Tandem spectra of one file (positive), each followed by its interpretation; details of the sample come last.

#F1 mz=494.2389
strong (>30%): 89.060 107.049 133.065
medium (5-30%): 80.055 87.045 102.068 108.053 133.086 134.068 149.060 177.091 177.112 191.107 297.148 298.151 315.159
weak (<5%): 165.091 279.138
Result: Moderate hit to 1,7-bis(4-hydroxyphenyl)-5-[(2R,3R,4S,5S,6R)-3,4,5-trihydroxy-6-(hydroxymethyl)oxan-2-yl]oxyheptan-3-one, O=C(CCc1ccc(O)cc1)CC(CCc1ccc(O)cc1)OC1OC(CO)C(O)C(O)C1O; C25H32O9 as [M+NH4]+. The formula is firmer than the structure. (Phenylpropanoids and polyketides > Diarylheptanoids). RT = 2.9 min.
Peaks:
  315.159: C19H23O4+
  297.148: C19H21O3+
  191.107: C12H15O2+
  177.091: C11H13O2+
  165.091: C10H13O2+
  149.060: C9H9O2+
  133.065: C9H9O+
  107.049: C7H7O+

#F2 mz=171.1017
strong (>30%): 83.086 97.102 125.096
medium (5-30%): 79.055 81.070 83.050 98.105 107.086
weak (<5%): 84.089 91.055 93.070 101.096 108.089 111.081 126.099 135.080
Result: The ion is C9H15O3+. RT = 2.8 min.
Peaks:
  125.096: C8H13O+ (loss of CH2O2)
  107.086: C8H11+ (loss of CH2O2 + H2O)
  97.102: C7H13+ (loss of C2H2O3)
  93.070: C7H9+ (loss of C2H6O3)
  83.086: C6H11+ (loss of C3H4O3)
  83.050: C5H7O+ (loss of C4H8O2)
  81.070: C6H9+ (loss of C3H6O3)
  79.055: C6H7+ (loss of C3H8O3)

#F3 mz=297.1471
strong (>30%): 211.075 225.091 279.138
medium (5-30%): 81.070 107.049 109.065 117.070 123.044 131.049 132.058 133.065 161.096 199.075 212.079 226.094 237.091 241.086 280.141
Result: Ion C19H21O3+, likely [M+H]+ of C19H20O3; structure open. RT = 3.1 min.
Chance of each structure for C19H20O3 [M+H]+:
  Acerogenin L, O=C1CCCCc2ccc(cc2)Oc2cc(ccc2O)CC1, p=6%
  Oc1ccc2cc1Oc1ccc(cc1)CCC(O)CCC=C2 (in silico), p=4%
  something else, p=90%
Peaks:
  279.138: C19H19O2+ (loss of H2O)
  241.086: C15H13O3+ (loss of C4H8)
  237.091: C16H13O2+ (loss of C3H8O)
  225.091: C15H13O2+ (loss of C4H8O)
  211.075: C14H11O2+ (loss of C5H10O)
  199.075: C13H11O2+ (loss of C6H10O)
  161.096: C11H13O+
  133.065: C9H9O+
  132.058: C9H8O+•
  131.049: C9H7O+
  123.044: C7H7O2+
  117.070: C9H9+
  109.065: C7H9O+
  107.049: C7H7O+
  81.070: C6H9+

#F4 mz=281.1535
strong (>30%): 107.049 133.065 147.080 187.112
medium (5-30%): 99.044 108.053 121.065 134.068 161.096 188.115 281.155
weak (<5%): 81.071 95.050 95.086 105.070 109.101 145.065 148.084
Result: The ion is C19H21O2+. RT = 2.8 min.
Peaks:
  281.155: C19H21O2+ (precursor)
  187.112: C13H15O+ (loss of C6H6O)
  161.096: C11H13O+
  147.080: C10H11O+
  145.065: C10H9O+
  133.065: C9H9O+
  121.065: C8H9O+
  107.049: C7H7O+
  99.044: C5H7O2+

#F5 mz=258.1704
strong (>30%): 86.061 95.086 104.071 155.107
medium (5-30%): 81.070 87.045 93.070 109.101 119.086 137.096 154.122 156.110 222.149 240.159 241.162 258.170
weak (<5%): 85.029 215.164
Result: Ion C13H24NO4+, likely [M+H]+ of C13H23NO4; structure open. RT = 3.1 min.
Peaks:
  258.170: C13H24NO4+ (precursor)
  240.159: C13H22NO3+ (loss of H2O)
  222.149: C13H20NO2+ (loss of 2 H2O)
  215.164: C12H23O3+ (loss of HNCO)
  155.107: C9H15O2+
  154.122: C9H16NO+
  137.096: C9H13O+
  119.086: C9H11+
  109.101: C8H13+
  104.071: C4H10NO2+
  95.086: C7H11+
  93.070: C7H9+
  87.045: C4H7O2+
  86.061: C4H8NO+
  85.029: C4H5O2+
  81.070: C6H9+

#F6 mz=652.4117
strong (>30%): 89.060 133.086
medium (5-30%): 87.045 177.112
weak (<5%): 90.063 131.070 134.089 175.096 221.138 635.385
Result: Level 3: C28H58O15 | [M+NH4]+ | HO-PEG14-OH or isomer | OCCOCCOCCOCCOCCOCCOCCOCCOCCOCCOCCOCCOCCOCCO. RT = 2.6 min.
Peaks:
  221.138: C10H21O5+
  177.112: C8H17O4+
  175.096: C8H15O4+
  131.070: C6H11O3+
  89.060: C4H9O2+
  87.045: C4H7O2+

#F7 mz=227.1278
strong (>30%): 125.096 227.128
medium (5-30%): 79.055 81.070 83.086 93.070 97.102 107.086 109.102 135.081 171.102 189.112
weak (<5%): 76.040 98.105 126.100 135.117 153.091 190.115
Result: The ion is C12H19O4+. RT = 2.7 min.
Peaks:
  227.128: C12H19O4+ (precursor)
  189.112: C9H17O4+ (loss of C3H2)
  171.102: C9H15O3+ (loss of C3H4O)
  153.091: C9H13O2+ (loss of C3H6O2)
  135.117: C10H15+ (loss of C2H4O4)
  125.096: C8H13O+
  109.102: C8H13+
  107.086: C8H11+
  97.102: C7H13+
  93.070: C7H9+
  83.086: C6H11+
  81.070: C6H9+
  79.055: C6H7+

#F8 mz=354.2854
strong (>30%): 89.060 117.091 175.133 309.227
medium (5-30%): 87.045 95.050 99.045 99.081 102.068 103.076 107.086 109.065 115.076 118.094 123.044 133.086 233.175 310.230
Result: Ion C17H40NO6+, likely [M+NH4]+ of C17H36O6; structure open. RT = 2.9 min.
Chance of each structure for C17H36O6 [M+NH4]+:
  CCOCC(C)OCC(C)OCC(C)OCC(C)OCC(C)O, p=17%
  CCOC(C)COC(C)COC(C)COC(C)COC(C)CO, p=5%
  something else, p=78%
Peaks:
  309.227: C15H33O6+ (loss of C2H7N)
  175.133: C9H19O3+
  123.044: C7H7O2+
  117.091: C6H13O2+
  115.076: C6H11O2+
  109.065: C7H9O+
  107.086: C8H11+
  103.076: C5H11O2+
  99.081: C6H11O+
  99.045: C5H7O2+
  95.050: C6H7O+
  89.060: C4H9O2+
  87.045: C4H7O2+

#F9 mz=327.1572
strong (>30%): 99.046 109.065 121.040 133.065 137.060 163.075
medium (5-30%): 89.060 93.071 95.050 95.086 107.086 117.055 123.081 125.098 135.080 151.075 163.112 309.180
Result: The ion is C20H23O4+. RT = 2.7 min.
Chance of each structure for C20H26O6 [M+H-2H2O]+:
  Secoisolariciresinol, COc1cc(CC(CO)C(CO)Cc2ccc(O)c(OC)c2)ccc1O, p=30%
  something else, p=70%
Peaks:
  163.112: C11H15O+
  163.075: C10H11O2+
  151.075: C9H11O2+
  137.060: C8H9O2+
  133.065: C9H9O+
  117.055: C5H9O3+
  109.065: C7H9O+
  107.086: C8H11+
  95.086: C7H11+
  95.050: C6H7O+

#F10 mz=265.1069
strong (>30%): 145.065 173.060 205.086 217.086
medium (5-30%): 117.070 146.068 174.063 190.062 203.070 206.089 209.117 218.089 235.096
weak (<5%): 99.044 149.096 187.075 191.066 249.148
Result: The ion is C14H17O5+. RT = 2.7 min.
Peaks:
  235.096: C13H15O4+ (loss of CH2O)
  217.086: C13H13O3+ (loss of CH4O2)
  209.117: C12H17O3+ (loss of C2O2)
  205.086: C12H13O3+ (loss of C2H4O2)
  203.070: C12H11O3+ (loss of C2H6O2)
  190.062: C11H10O3+•
  173.060: C11H9O2+ (loss of C3H8O3)
  145.065: C10H9O+
  117.070: C9H9+
  99.044: C5H7O2+

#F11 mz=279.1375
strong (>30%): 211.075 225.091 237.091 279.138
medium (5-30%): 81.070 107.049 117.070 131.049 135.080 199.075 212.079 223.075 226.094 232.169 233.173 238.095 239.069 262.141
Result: The ion is C19H19O2+. RT = 3.1 min.
Peaks:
  279.138: C19H19O2+ (precursor)
  237.091: C16H13O2+ (loss of C3H6)
  225.091: C15H13O2+ (loss of C4H6)
  223.075: C15H11O2+ (loss of C4H8)
  211.075: C14H11O2+ (loss of C5H8)
  199.075: C13H11O2+ (loss of C6H8)
  131.049: C9H7O+
  117.070: C9H9+
  107.049: C7H7O+
  81.070: C6H9+

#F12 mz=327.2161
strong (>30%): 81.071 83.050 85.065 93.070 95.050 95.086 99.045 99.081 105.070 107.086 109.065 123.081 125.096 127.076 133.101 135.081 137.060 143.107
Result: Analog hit: FA 18:3;O2 | [M+H-H2O]+ | delta +34.0055 | +H2O2. Ion formula C18H31O5+. The formula is firmer than the structure. RT = 3.0 min.
Peaks:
  143.107: C8H15O2+
  127.076: C7H11O2+
  125.096: C8H13O+
  109.065: C7H9O+
  107.086: C8H11+
  105.070: C8H9+
  95.086: C7H11+
  95.050: C6H7O+
  93.070: C7H9+
  85.065: C5H9O+
  83.050: C5H7O+
  81.071: C6H9+

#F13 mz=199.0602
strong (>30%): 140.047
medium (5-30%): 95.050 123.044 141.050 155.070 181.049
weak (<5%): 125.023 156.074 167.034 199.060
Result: Level 2: Syringic acid | C9H10O5 | [M+H]+ | c1c(C(=O)O)cc(OC)c(O)c1OC. RT = 2.5 min.
Peaks:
  199.060: C9H11O5+ (precursor)
  181.049: C9H9O4+ (loss of H2O)
  167.034: C8H7O4+ (loss of CH4O)
  155.070: C8H11O3+ (loss of CO2)
  140.047: C7H8O3+•
  125.023: C6H5O3+ (loss of C3H6O2)
  123.044: C7H7O2+ (loss of C2H4O3)
  95.050: C6H7O+

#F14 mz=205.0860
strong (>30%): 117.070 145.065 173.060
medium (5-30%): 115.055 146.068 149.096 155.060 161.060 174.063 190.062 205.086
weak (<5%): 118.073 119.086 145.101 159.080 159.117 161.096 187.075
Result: The ion is C12H13O3+. RT = 2.7 min.
Peaks:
  205.086: C12H13O3+ (precursor)
  190.062: C11H10O3+•
  173.060: C11H9O2+ (loss of CH4O)
  161.060: C10H9O2+ (loss of C2H4O)
  149.096: C10H13O+ (loss of C2O2)
  145.065: C10H9O+ (loss of C2H4O2)
  117.070: C9H9+ (loss of C3H4O3)
  115.055: C9H7+ (loss of C3H6O3)

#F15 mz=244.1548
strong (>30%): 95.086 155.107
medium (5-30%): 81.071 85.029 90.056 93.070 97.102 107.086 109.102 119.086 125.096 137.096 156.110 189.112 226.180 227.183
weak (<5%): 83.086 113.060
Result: The ion is C12H22NO4+. RT = 3.2 min.
Peaks:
  189.112: C9H17O4+ (loss of C3H5N)
  155.107: C9H15O2+ (loss of C3H7NO2)
  137.096: C9H13O+
  125.096: C8H13O+
  119.086: C9H11+
  113.060: C6H9O2+
  109.102: C8H13+
  107.086: C8H11+
  97.102: C7H13+
  95.086: C7H11+
  93.070: C7H9+
  90.056: C3H8NO2+
  85.029: C4H5O2+
  83.086: C6H11+
  81.071: C6H9+

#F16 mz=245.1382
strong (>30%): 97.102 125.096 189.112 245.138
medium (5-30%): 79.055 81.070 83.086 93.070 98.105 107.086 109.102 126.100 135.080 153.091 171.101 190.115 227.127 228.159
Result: The ion is C12H21O5+. RT = 2.6 min.
Peaks:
  245.138: C12H21O5+ (precursor)
  227.127: C12H19O4+ (loss of H2O)
  189.112: C9H17O4+ (loss of C3H4O)
  171.101: C9H15O3+ (loss of C3H6O2)
  153.091: C9H13O2+ (loss of C3H8O3)
  125.096: C8H13O+
  109.102: C8H13+
  107.086: C8H11+
  97.102: C7H13+
  93.070: C7H9+
  83.086: C6H11+
  81.070: C6H9+
  79.055: C6H7+

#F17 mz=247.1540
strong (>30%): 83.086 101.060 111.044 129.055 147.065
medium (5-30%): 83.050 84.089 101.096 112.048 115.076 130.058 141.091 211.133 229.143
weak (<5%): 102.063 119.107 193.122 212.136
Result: Ion C12H23O5+, likely [M+H]+ of C12H22O5; structure open. RT = 3.0 min.
Chance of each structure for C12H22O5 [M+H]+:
  6-(6-hydroxyhexoxy)-6-oxohexanoic acid, O=C(O)CCCCC(=O)OCCCCCCO (in silico), p=6%
  6-(3-hydroxyhexoxy)-6-oxohexanoic acid, CCCC(O)CCOC(=O)CCCCC(=O)O, p=6%
  6-(4-hydroxyhexoxy)-6-oxohexanoic acid, CCC(O)CCCOC(=O)CCCCC(=O)O, p=4%
  6-(2-hydroxyhexoxy)-6-oxohexanoic acid, CCCCC(O)COC(=O)CCCCC(=O)O, p=4%
  something else, p=80%
Peaks:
  229.143: C12H21O4+ (loss of H2O)
  211.133: C12H19O3+ (loss of 2 H2O)
  147.065: C6H11O4+
  141.091: C8H13O2+
  129.055: C6H9O3+
  119.107: C6H15O2+
  115.076: C6H11O2+
  111.044: C6H7O2+
  101.096: C6H13O+
  101.060: C5H9O2+
  83.086: C6H11+
  83.050: C5H7O+

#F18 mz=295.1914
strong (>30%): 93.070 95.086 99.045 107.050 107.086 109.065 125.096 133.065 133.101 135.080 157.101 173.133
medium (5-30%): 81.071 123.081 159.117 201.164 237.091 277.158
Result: Ion C17H27O4+, likely [M+H]+ of C17H26O4; structure open. RT = 2.9 min.
Peaks:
  201.164: C15H21+ (loss of C2H6O4)
  173.133: C13H17+
  159.117: C12H15+
  157.101: C12H13+
  133.065: C9H9O+
  125.096: C8H13O+
  109.065: C7H9O+
  107.086: C8H11+
  107.050: C7H7O+
  99.045: C5H7O2+
  95.086: C7H11+
  93.070: C7H9+
  81.071: C6H9+

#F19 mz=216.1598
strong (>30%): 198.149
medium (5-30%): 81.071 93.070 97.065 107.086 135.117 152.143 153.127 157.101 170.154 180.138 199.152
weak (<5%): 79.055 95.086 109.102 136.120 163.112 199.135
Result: Ion C11H22NO3+, likely [M+H]+ of C11H21NO3; structure open. RT = 3.1 min.
Chance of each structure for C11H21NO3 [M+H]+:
  11-amino-11-oxoundecanoic acid, NC(=O)CCCCCCCCCC(=O)O (in silico), p=19%
  11-amino-2-oxoundecanoic acid, NCCCCCCCCCC(=O)C(=O)O, p=3%
  something else, p=78%
Peaks:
  198.149: C11H20NO2+ (loss of H2O)
  180.138: C11H18NO+ (loss of 2 H2O)
  170.154: C10H20NO+ (loss of CH2O2)
  163.112: C11H15O+ (loss of 2 H2O + NH3)
  153.127: C10H17O+ (loss of CH5NO2)
  152.143: C10H18N+ (loss of CH2O2 + H2O)
  135.117: C10H15+ (loss of CH7NO3)
  107.086: C8H11+
  97.065: C6H9O+
  95.086: C7H11+
  93.070: C7H9+
  81.071: C6H9+

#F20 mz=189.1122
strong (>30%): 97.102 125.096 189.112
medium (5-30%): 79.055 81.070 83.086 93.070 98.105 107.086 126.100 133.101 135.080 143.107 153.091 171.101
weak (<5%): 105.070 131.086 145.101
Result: Ion C9H17O4+, likely [M+H]+ of C9H16O4; structure open. Class: Fatty Acyls. RT = 2.8 min.
Chance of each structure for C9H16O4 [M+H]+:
  Azelaic acid, O=C(O)CCCCCCCC(=O)O, p=50%
  3-ethylheptanedioic acid, CCC(CCCC(=O)O)CC(=O)O, p=3%
  3,4-dimethylheptanedioic acid, CC(CCC(=O)O)C(C)CC(=O)O, p=3%
  something else, p=44%
Peaks:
  189.112: C9H17O4+ (precursor)
  171.101: C9H15O3+ (loss of H2O)
  153.091: C9H13O2+ (loss of 2 H2O)
  143.107: C8H15O2+ (loss of CH2O2)
  125.096: C8H13O+ (loss of CH2O2 + H2O)
  107.086: C8H11+ (loss of CH6O4)
  97.102: C7H13+ (loss of C2H4O4)
  93.070: C7H9+ (loss of C2H8O4)
  83.086: C6H11+
  81.070: C6H9+
  79.055: C6H7+

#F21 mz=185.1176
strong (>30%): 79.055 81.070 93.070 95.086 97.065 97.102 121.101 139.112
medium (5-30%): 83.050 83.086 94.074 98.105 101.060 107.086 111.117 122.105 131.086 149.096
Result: The ion is C10H17O3+. RT = 3.2 min.
Peaks:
  149.096: C10H13O+ (loss of 2 H2O)
  139.112: C9H15O+ (loss of CH2O2)
  131.086: C10H11+ (loss of 3 H2O)
  121.101: C9H13+ (loss of CH2O2 + H2O)
  111.117: C8H15+ (loss of C2H2O3)
  107.086: C8H11+ (loss of C2H6O3)
  101.060: C5H9O2+ (loss of C5H8O)
  97.102: C7H13+ (loss of C3H4O3)
  97.065: C6H9O+ (loss of C4H8O2)
  95.086: C7H11+ (loss of C3H6O3)
  93.070: C7H9+ (loss of C3H8O3)
  83.086: C6H11+
  83.050: C5H7O+
  81.070: C6H9+
  79.055: C6H7+

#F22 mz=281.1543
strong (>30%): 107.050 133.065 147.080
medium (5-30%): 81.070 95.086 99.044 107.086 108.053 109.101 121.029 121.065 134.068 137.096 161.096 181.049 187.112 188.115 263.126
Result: The ion is C19H21O2+. RT = 3.2 min.
Peaks:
  187.112: C13H15O+ (loss of C6H6O)
  161.096: C11H13O+
  147.080: C10H11O+
  137.096: C9H13O+
  133.065: C9H9O+
  121.065: C8H9O+
  121.029: C7H5O2+
  109.101: C8H13+
  107.086: C8H11+
  107.050: C7H7O+
  99.044: C5H7O2+
  95.086: C7H11+
  81.070: C6H9+

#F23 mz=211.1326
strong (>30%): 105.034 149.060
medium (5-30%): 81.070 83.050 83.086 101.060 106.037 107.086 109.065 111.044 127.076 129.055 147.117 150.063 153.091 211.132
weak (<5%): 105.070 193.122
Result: The ion is C12H19O3+. Co-elutes with F17, which gives this ion as a fragment: possibly formed in the source. RT = 3.0 min.
Peaks:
  211.132: C12H19O3+ (precursor)
  193.122: C12H17O2+ (loss of H2O)
  153.091: C9H13O2+ (loss of C3H6O)
  149.060: C9H9O2+ (loss of C3H10O)
  147.117: C11H15+ (loss of CH2O2 + H2O)
  129.055: C6H9O3+ (loss of C6H10)
  127.076: C7H11O2+ (loss of C5H8O)
  111.044: C6H7O2+
  109.065: C7H9O+
  107.086: C8H11+
  105.070: C8H9+
  105.034: C7H5O+
  101.060: C5H9O2+
  83.086: C6H11+
  83.050: C5H7O+
  81.070: C6H9+

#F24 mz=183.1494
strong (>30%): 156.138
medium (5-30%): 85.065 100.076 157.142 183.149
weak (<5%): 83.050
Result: Ion C10H19N2O+, likely [M+H]+ of C10H18N2O; structure open. RT = 2.9 min.
Peaks:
  183.149: C10H19N2O+ (precursor)
  156.138: C9H18NO+ (loss of HCN)
  100.076: C5H10NO+ (loss of C5H9N)
  85.065: C5H9O+ (loss of C5H10N2)

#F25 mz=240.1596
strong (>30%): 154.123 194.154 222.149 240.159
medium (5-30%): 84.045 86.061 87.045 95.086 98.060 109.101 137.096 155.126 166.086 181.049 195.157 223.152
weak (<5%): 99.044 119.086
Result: The ion is C13H22NO3+. RT = 3.2 min.
Peaks:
  240.159: C13H22NO3+ (precursor)
  222.149: C13H20NO2+ (loss of H2O)
  194.154: C12H20NO+ (loss of CH2O2)
  166.086: C9H12NO2+ (loss of C4H10O)
  154.123: C9H16NO+ (loss of C4H6O2)
  137.096: C9H13O+
  119.086: C9H11+
  109.101: C8H13+
  98.060: C5H8NO+
  95.086: C7H11+
  87.045: C4H7O2+
  86.061: C4H8NO+
  84.045: C4H6NO+

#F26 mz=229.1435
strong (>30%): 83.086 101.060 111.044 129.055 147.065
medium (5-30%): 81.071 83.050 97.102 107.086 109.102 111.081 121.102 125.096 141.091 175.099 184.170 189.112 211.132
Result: Ion C12H21O4+, likely [M+H]+ of C12H20O4; structure open. RT = 3.1 min.
Chance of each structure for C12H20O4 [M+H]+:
  1,8-dioxacyclotetradecane-2,7-dione, O=C1CCCCC(=O)OCCCCCCO1, p=10%
  2-pentyl-1,3-dioxonane-4,9-dione, CCCCCC1OC(=O)CCCCC(=O)O1, p=7%
  something else, p=83%
Peaks:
  189.112: C9H17O4+ (loss of C3H4)
  147.065: C6H11O4+ (loss of C6H10)
  141.091: C8H13O2+ (loss of C4H8O2)
  129.055: C6H9O3+
  125.096: C8H13O+
  121.102: C9H13+
  111.081: C7H11O+
  111.044: C6H7O2+
  109.102: C8H13+
  107.086: C8H11+
  101.060: C5H9O2+
  97.102: C7H13+
  83.086: C6H11+
  83.050: C5H7O+
  81.071: C6H9+

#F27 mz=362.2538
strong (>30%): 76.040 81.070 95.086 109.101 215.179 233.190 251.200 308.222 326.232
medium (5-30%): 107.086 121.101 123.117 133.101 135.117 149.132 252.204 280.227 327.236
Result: Ion C18H36NO6+, likely [M+H]+ of C18H35NO6; structure open. Class: Carboxylic acids and derivatives. RT = 2.8 min.
Chance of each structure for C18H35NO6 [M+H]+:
  O=C(O)CNC(=O)CCCCCCCC(O)C(O)CCCCCCO (in silico), p=16%
  something else, p=84%
Peaks:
  326.232: C18H32NO4+ (loss of 2 H2O)
  308.222: C18H30NO3+ (loss of 3 H2O)
  280.227: C17H30NO2+ (loss of CH6O4)
  251.200: C16H27O2+
  233.190: C16H25O+
  215.179: C16H23+
  149.132: C11H17+
  135.117: C10H15+
  123.117: C9H15+
  121.101: C9H13+
  109.101: C8H13+
  107.086: C8H11+
  95.086: C7H11+
  81.070: C6H9+
  76.040: C2H6NO2+

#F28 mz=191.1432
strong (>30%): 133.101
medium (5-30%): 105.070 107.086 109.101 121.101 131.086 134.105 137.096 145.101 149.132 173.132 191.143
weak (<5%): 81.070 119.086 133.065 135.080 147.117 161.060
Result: The ion is C13H19O+. RT = 2.7 min.
Peaks:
  191.143: C13H19O+ (precursor)
  173.132: C13H17+ (loss of H2O)
  149.132: C11H17+ (loss of C2H2O)
  147.117: C11H15+ (loss of C2H4O)
  145.101: C11H13+ (loss of C2H6O)
  137.096: C9H13O+ (loss of C4H6)
  131.086: C10H11+ (loss of C3H8O)
  121.101: C9H13+ (loss of C4H6O)
  109.101: C8H13+ (loss of C5H6O)
  107.086: C8H11+ (loss of C5H8O)
  105.070: C8H9+ (loss of C5H10O)

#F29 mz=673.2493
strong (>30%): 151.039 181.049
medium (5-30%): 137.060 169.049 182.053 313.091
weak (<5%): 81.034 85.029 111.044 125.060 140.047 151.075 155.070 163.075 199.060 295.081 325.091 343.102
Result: The ion is C34H41O14+. RT = 3.2 min.
Peaks:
  313.091: C14H17O8+
  199.060: C9H11O5+
  181.049: C9H9O4+
  169.049: C8H9O4+
  155.070: C8H11O3+
  151.039: C8H7O3+
  137.060: C8H9O2+

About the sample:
Source given for the study: environmental samples
Acquired on: Q Exactive
Preparation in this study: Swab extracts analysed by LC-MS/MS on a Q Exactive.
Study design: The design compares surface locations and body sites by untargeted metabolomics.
This injection: area: top; material: car surface swab
Dataset: MS Human habitat Group 3
MassIVE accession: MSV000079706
